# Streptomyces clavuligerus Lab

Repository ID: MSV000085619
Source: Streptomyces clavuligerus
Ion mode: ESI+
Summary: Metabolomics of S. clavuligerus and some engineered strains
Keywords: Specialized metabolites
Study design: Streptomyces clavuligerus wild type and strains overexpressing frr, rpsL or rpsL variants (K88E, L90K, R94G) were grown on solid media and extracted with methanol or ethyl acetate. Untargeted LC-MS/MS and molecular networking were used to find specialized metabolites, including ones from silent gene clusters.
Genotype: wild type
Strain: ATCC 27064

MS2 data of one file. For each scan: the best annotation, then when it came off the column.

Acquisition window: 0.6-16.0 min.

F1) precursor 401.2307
strong (>30%): 81.0705 [C6H9+] 93.0704 [C7H9+] 95.0497 [C6H7O+] 95.0860 [C7H11+] 105.0704 [C8H9+] 107.0859 [C8H11+] 109.0652 [C7H9O+] 119.0495 [C8H7O+] 144.0656 161.0962 [C11H13O+]
Annotation: Formula C24H32O5 ([M+H]+), rings plus double bonds: 9. No structure assigned. tR 11.94 min.

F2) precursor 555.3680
strong (>30%): 83.0497 [C5H7O+] 93.0703 [C7H9+] 95.0860 [C7H11+] 107.0859 [C8H11+] 119.0857 [C9H11+] 121.0650 [C8H9O+] 127.0391 [C6H7O3+] 137.0961 [C9H13O+] 163.1116 [C11H15O+] 187.1117 [C13H15O+]
Annotation: The ion is C34H51O6+. tR 12.51 min.

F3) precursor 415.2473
strong (>30%): 93.0704 [C7H9+] 95.0496 [C6H7O+] 95.0860 [C7H11+] 105.0703 [C8H9+] 107.0859 [C8H11+] 109.0651 [C7H9O+] 121.0650 [C8H9O+] 133.1013 [C10H13+] 161.0961 [C11H13O+] 219.1378
Annotation: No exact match. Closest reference: Atranone B, COC1=C(C(C)C)C2CC=C(C)C3OC(C)(O)C4C(=O)OC(=C(C)CCC2(C)OC1=O)C34 ([M+H]+ 447.2377), shifted by -31.9898 (-O2). Likely C25H34O5, observed as [M+H]+. The scaffold is a hypothesis. tR 12.25 min.

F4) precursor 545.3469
strong (>30%): 83.0497 [C5H7O+] 95.0860 [C7H11+] 545.3477 [C32H49O7+ (precursor)]
medium (5-30%): 81.0704 [C6H9+] 93.0704 [C7H9+] 105.0703 [C8H9+] 107.0859 [C8H11+] 109.1016 [C8H13+] 119.0857 [C9H11+] 121.1014 [C9H13+]
Annotation: Level 3: related to the [M+H]+ ion of carbenoxolone, CC1(C(=O)O)CCC2(C)CCC3(C)C(=CC(=O)C4C5(C)CCC(OC(=O)CCC(=O)O)C(C)(C)C5CCC43C)C2C1, with -C2H2 (-26.0157 Da). Ion C32H49O7+, neutral C32H48O7. The link is tentative. tR 12.03 min.

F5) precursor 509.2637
strong (>30%): 81.0705 [C6H9+] 93.0704 [C7H9+] 95.0860 [C7H11+] 105.0703 [C8H9+] 107.0859 [C8H11+] 119.0858 [C9H11+] 139.0866 [C7H11N2O+] 183.0769 [C8H11N2O3+] 473.2435 [C29H33N2O4+] 491.2515
Annotation: C29H37N2O6+; most likely C29H36N2O6 as [M+H]+. No structure assigned. Likely class: Prenol lipids. tR 11.28 min.

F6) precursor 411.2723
strong (>30%): 411.2725 [C23H39O6+ (precursor)]
medium (5-30%): 81.0705 [C6H9+] 93.0704 [C7H9+] 95.0861 [C7H11+] 105.0703 [C8H9+] 107.0859 [C8H11+] 109.1016 [C8H13+] 133.1013 [C10H13+] 135.0805 [C9H11O+] 161.0960 [C11H13O+]
Annotation: The ion is C23H39O6+. tR 11.27 min.

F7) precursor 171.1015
strong (>30%): 83.0861 [C6H11+] 97.1017 [C7H13+]
medium (5-30%): 79.0548 [C6H7+] 81.0705 [C6H9+] 83.0497 [C5H7O+] 93.0704 [C7H9+] 107.0859 [C8H11+] 125.0963 [C8H13O+] 143.0855 156.0934
Annotation: The ion is C9H15O3+. tR 11.04 min.
Chance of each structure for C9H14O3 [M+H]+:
- 3-butyl-3-methyloxolane-2,5-dione, CCCCC1(C)CC(=O)OC1=O: 6%
- 4-butyloxane-2,6-dione, CCCCC1CC(=O)OC(=O)C1: 4%
- none of these: 90%

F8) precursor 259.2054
strong (>30%): 105.0703 [C8H9+] 143.0856 [C11H11+] 145.1012 [C11H13+] 147.1168 [C11H15+] 161.1325 [C12H17+] 173.1326 [C13H17+] 241.1950 [C18H25+] 259.2057 [C18H27O+ (precursor)]
medium (5-30%): 117.0702 [C9H9+] 131.0857 [C10H11+]
Annotation: The ion is C18H27O+. tR 11.33 min.

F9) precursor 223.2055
strong (>30%): 85.0653 [C5H9O+]
medium (5-30%): 81.0704 [C6H9+] 83.0861 [C6H11+] 95.0859 [C7H11+] 99.0808 [C6H11O+] 109.1015 [C8H13+] 111.1171 [C8H15+] 113.0963 [C7H13O+] 223.2054 [C15H27O+ (precursor)]
weak (<5%): 123.1170 [C9H15+]
Annotation: The ion is C15H27O+. tR 11.12 min.

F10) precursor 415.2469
strong (>30%): 119.0858 [C9H11+] 161.0961 [C11H13O+]
medium (5-30%): 93.0703 [C7H9+] 95.0496 [C6H7O+] 95.0860 [C7H11+] 105.0703 [C8H9+] 107.0859 [C8H11+] 123.0806 [C8H11O+] 133.0650 [C9H9O+] 133.1013 [C10H13+]
Annotation: The ion is C25H35O5+. tR 11.85 min.

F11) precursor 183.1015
strong (>30%): 105.0339 [C7H5O+] 183.1018 [C10H15O3+ (precursor)]
medium (5-30%): 81.0705 [C6H9+] 95.0496 [C6H7O+] 95.0860 [C7H11+] 109.1015 [C8H13+] 113.9639 118.9676 123.0806 [C8H11O+] 131.9743
Annotation: C10H15O3+; most likely C10H14O3 as [M+H]+. No structure assigned. tR 11.37 min.

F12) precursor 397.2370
strong (>30%): 81.0705 [C6H9+] 93.0704 [C7H9+] 95.0860 [C7H11+] 105.0703 [C8H9+] 107.0859 [C8H11+] 109.0651 [C7H9O+] 119.0858 [C9H11+] 133.1014 [C10H13+] 145.1012 [C11H13+] 146.1045
Annotation: The ion is C25H33O4+. Another ion of the same compound would help confirm this. tR 12.24 min.

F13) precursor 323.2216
strong (>30%): 81.0705 [C6H9+] 82.0738 95.0860 [C7H11+] 109.0652 [C7H9O+] 110.0684 306.2117 306.2435
medium (5-30%): 79.0549 [C6H7+] 93.0704 [C7H9+] 274.1882
Annotation: The ion is C19H31O4+. tR 10.99 min.

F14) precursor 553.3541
strong (>30%): 81.0705 [C6H9+] 95.0861 [C7H11+] 107.0859 [C8H11+] 119.0859 [C9H11+] 133.1014 [C10H13+] 135.0807 [C9H11O+] 161.0962 [C11H13O+] 181.0430 227.0486 553.3502 [C34H49O6+ (precursor)]
Annotation: The ion is C34H49O6+. tR 11.00 min.

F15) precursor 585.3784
strong (>30%): 81.0706 [C6H9+] 93.0704 [C7H9+] 95.0860 [C7H11+] 105.0703 [C8H9+] 107.0859 [C8H11+] 109.0652 [C7H9O+] 119.0857 [C9H11+] 121.1014 [C9H13+] 135.0806 [C9H11O+] 223.1323
Annotation: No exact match. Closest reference: Alisol C monoacetate, CC(=O)OC(CC(C)C1=C2CC(O)C3C4(C)CCC(=O)C(C)(C)C4CCC3(C)C2(C)CC1=O)C1OC1(C)C ([M+H]+ 529.3524), shifted by +56.0262 (+C3H4O). So [M+H]+ of C35H52O7. Treat the relationship as a lead only. tR 11.88 min.

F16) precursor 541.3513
strong (>30%): 81.0704 [C6H9+] 93.0704 [C7H9+] 95.0860 [C7H11+] 99.0808 [C6H11O+] 107.0859 [C8H11+] 109.1015 [C8H13+] 119.0857 [C9H11+] 133.1012 [C10H13+] 135.1169 [C10H15+] 153.0546 [C8H9O3+]
Annotation: The ion is C33H49O6+. tR 12.38 min.

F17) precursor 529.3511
strong (>30%): 107.0860 [C8H11+] 135.0806 [C9H11O+] 139.1118 [C9H15O+] 185.1174 [C10H17O3+]
medium (5-30%): 93.0704 [C7H9+] 95.0860 [C7H11+] 109.0651 [C7H9O+] 121.1015 [C9H13+] 125.0963 [C8H13O+] 167.1068 [C10H15O2+]
Annotation: The ion is C32H49O6+. tR 11.23 min.

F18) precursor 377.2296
strong (>30%): 317.2088 [C18H30NaO3+] 377.2291 [C20H34NaO5+ (precursor)]
medium (5-30%): 81.0705 [C6H9+] 93.0704 [C7H9+] 95.0861 [C7H11+] 105.0703 [C8H9+] 107.0858 [C8H11+] 109.1014 [C8H13+] 119.0857 [C9H11+] 121.1015 [C9H13+]
Annotation: C20H34NaO5+; most likely C20H34O5 as [M+Na]+. No structure assigned. tR 12.30 min.

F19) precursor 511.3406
strong (>30%): 107.0859 [C8H11+] 135.0806 [C9H11O+] 139.1118 [C9H15O+] 185.1173 [C10H17O3+]
medium (5-30%): 95.0860 [C7H11+] 109.0651 [C7H9O+] 121.1014 [C9H13+] 125.0963 [C8H13O+] 167.1067 [C10H15O2+] 511.3431 [C32H47O5+ (precursor)]
Annotation: The ion is C32H47O5+. tR 11.21 min.

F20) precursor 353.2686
strong (>30%): 79.0548 [C6H7+] 81.0705 [C6H9+] 93.0704 [C7H9+] 95.0860 [C7H11+] 107.0859 [C8H11+] 121.1013 [C9H13+] 135.1168 [C10H15+] 243.2106 [C18H27+] 261.2211 [C18H29O+]
medium (5-30%): 149.1325 [C11H17+]
Annotation: Lipid MG 18:3 (C21H36O4, [M+H]+); chains and positions are not fixed. tR 11.84 min.

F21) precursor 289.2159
strong (>30%): 81.0705 [C6H9+] 95.0860 [C7H11+] 105.0702 [C8H9+] 119.0858 [C9H11+] 133.1013 [C10H13+] 145.1012 [C11H13+] 147.1168 [C11H15+] 187.1481 [C14H19+] 271.2057 [C19H27O+] 289.2162 [C19H29O2+ (precursor)]
Annotation: The ion is C19H29O2+. tR 11.66 min.

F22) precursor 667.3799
strong (>30%): 485.2506 [C26H38NaO7+] 667.3804 [C37H56NaO9+ (precursor)]
medium (5-30%): 273.1459 [C15H22NaO3+] 341.2068 385.2368 [C24H33O4+]
weak (<5%): 233.1160 235.0957 323.1974 455.2769 [C26H40NaO5+] 597.3408 [C33H50NaO8+]
Annotation: C37H56NaO9+; most likely C37H56O9 as [M+Na]+. No structure assigned. tR 12.31 min.

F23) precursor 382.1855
strong (>30%): 88.0399 [C3H6NO2+] 95.0860 [C7H11+] 138.0914 [C8H12NO+] 202.1072 [C9H16NO4+]
medium (5-30%): 123.0807 [C8H11O+] 156.1021 [C8H14NO2+] 174.1126 [C8H16NO3+] 200.0918 [C9H14NO4+] 364.1761 [C19H26NO6+] 382.1867 [C19H28NO7+ (precursor)]
Annotation: C19H28NO7+; most likely C19H27NO7 as [M+H]+. No structure assigned. tR 11.99 min.

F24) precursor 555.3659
strong (>30%): 95.0860 [C7H11+] 107.0859 [C8H11+] 109.0651 [C7H9O+] 109.1015 [C8H13+] 135.0805 [C9H11O+]
medium (5-30%): 81.0705 [C6H9+] 93.0704 [C7H9+] 105.0703 [C8H9+] 119.0857 [C9H11+] 121.1013 [C9H13+]
Annotation: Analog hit: Cucurbitacin IIb | CC(C)(O)CCC(=O)C(C)(O)C1C(O)CC2(C)C3CC=C4C(CC(O)C(O)C4(C)C)C3(C)C(=O)CC12C | [M+H-2H2O]+ | delta +70.0419 | +C4H6O. That gives C34H51O6+. Treat the relationship as a lead only. tR 11.12 min.

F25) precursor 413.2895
strong (>30%): 81.0705 [C6H9+] 93.0704 [C7H9+] 95.0861 [C7H11+] 105.0703 [C8H9+] 107.0860 [C8H11+] 119.0859 [C9H11+] 121.0651 [C8H9O+] 133.0650 [C9H9O+] 133.1014 [C10H13+] 161.0962 [C11H13O+]
Annotation: Ion C23H41O6+; neutral C23H40O6, RDBE 4; structure open. tR 11.22 min.

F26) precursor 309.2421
strong (>30%): 195.1379 [C12H19O2+]
medium (5-30%): 95.0860 [C7H11+] 109.1015 [C8H13+] 125.0962 [C8H13O+] 137.0961 [C9H13O+] 139.0753 [C8H11O2+] 149.1325 [C11H17+] 151.1481 [C11H19+] 167.1430 [C11H19O+] 255.1589
Annotation: The ion is C19H33O3+. tR 12.47 min.

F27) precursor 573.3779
strong (>30%): 81.0704 [C6H9+] 83.0497 [C5H7O+] 95.0860 [C7H11+] 99.0809 [C6H11O+] 107.0859 [C8H11+] 119.0857 [C9H11+] 121.1014 [C9H13+] 123.1170 [C9H15+] 137.0961 [C9H13O+] 161.0961 [C11H13O+]
Annotation: The ion is C34H53O7+. tR 12.51 min.
Chance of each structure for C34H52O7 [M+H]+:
- COC1C(C)CC2C(=O)OC3CC(CC=C(C)CC(C)C=CC=C4COC1C42O)OC1(CCC(C)C(C(C)C)O1)C3: 10%
- none of these: 90%

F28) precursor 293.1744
strong (>30%): 81.0704 [C6H9+] 93.0703 [C7H9+] 95.0859 [C7H11+] 107.0858 [C8H11+] 109.0651 [C7H9O+] 109.1015 [C8H13+] 119.0857 [C9H11+] 121.1013 [C9H13+] 123.0805 [C8H11O+] 149.0960 [C10H13O+]
Annotation: The ion is C17H25O4+. tR 12.27 min.

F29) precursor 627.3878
strong (>30%): 81.0705 [C6H9+] 93.0704 [C7H9+] 95.0861 [C7H11+] 107.0859 [C8H11+] 109.0650 [C7H9O+] 109.1017 [C8H13+] 119.0857 [C9H11+] 133.1013 [C10H13+] 135.0806 [C9H11O+] 627.3938 [C37H55O8+ (precursor)]
Annotation: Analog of carbenoxolone (CC1(C(=O)O)CCC2(C)CCC3(C)C(=CC(=O)C4C5(C)CCC(OC(=O)CCC(=O)O)C(C)(C)C5CCC43C)C2C1); mass difference +56.0262, +C3H4O. Ion C37H55O8+, neutral C37H54O8. The scaffold is a hypothesis. tR 12.06 min.
